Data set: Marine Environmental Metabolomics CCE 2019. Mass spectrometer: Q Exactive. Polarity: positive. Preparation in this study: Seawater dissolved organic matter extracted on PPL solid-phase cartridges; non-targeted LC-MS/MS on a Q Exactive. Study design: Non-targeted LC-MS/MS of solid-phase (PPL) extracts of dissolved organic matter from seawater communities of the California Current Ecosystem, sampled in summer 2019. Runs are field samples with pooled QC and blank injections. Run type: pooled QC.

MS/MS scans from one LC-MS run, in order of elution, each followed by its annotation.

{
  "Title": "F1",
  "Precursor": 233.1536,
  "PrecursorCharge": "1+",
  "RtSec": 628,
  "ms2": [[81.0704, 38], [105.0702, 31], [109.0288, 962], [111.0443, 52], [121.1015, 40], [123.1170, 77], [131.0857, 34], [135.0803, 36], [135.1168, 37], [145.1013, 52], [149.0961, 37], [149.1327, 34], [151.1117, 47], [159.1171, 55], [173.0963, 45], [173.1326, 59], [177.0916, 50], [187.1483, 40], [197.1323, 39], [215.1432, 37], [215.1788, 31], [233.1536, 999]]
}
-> Ion formula C15H21O2+; adduct and structure open. Estimated probability 1.00.
Peak assignments: 109.0288 = C6H5O2+ | 111.0443 = C6H7O2+ | 121.1015 = C9H13+ | 123.1170 = C9H15+ | 151.1117 = C10H15O+ (loss of C5H6O) | 159.1171 = C12H15+ (loss of C3H6O2) | 173.0963 = C12H13O+ (loss of C3H8O) | 173.1326 = C13H17+ (loss of C2H4O2) | 177.0916 = C11H13O2+ (loss of C4H8) | 187.1483 = C14H19+ (loss of CH2O2) | 197.1323 = C15H17+ (loss of 2 H2O) | 233.1536 = C15H21O2+ precursor

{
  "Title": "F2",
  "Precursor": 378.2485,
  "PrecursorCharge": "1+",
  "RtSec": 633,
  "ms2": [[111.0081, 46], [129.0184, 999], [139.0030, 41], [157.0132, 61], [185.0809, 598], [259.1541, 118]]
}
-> [M+NH4]+, C18H32O7, CCCCOC(=O)CC(O)(CC(=O)OCCCC)C(=O)OCCCC, Tributyl citrate [level 2]. Compound class: Organic acids and derivatives > Carboxylic acids and derivatives.
Peak assignments: 111.0081 = C5H3O3+ | 129.0184 = C5H5O4+ | 157.0132 = C6H5O5+ | 185.0809 = C9H13O4+ | 259.1541 = C13H23O5+

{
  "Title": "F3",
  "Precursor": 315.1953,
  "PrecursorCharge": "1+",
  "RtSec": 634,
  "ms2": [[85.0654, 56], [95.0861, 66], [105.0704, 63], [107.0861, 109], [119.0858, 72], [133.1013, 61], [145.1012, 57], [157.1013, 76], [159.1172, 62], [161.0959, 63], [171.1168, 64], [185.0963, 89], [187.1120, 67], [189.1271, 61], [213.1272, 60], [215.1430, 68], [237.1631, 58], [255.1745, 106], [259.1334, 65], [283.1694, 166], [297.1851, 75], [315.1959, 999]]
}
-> Ion formula C20H27O3+; adduct and structure open. Estimated probability 1.00.
Peak assignments: 85.0654 = C5H9O+ | 95.0861 = C7H11+ | 105.0704 = C8H9+ | 107.0861 = C8H11+ | 119.0858 = C9H11+ | 157.1013 = C12H13+ | 159.1172 = C12H15+ | 161.0959 = C11H13O+ | 171.1168 = C13H15+ | 185.0963 = C13H13O+ | 187.1120 = C13H15O+ | 189.1271 = C13H17O+ | 213.1272 = C15H17O+ | 215.1430 = C15H19O+ | 255.1745 = C18H23O+ (loss of C2H4O2) | 259.1334 = C16H19O3+ (loss of C4H8) | 283.1694 = C19H23O2+ (loss of CH4O) | 297.1851 = C20H25O2+ (loss of H2O) | 315.1959 = C20H27O3+ precursor
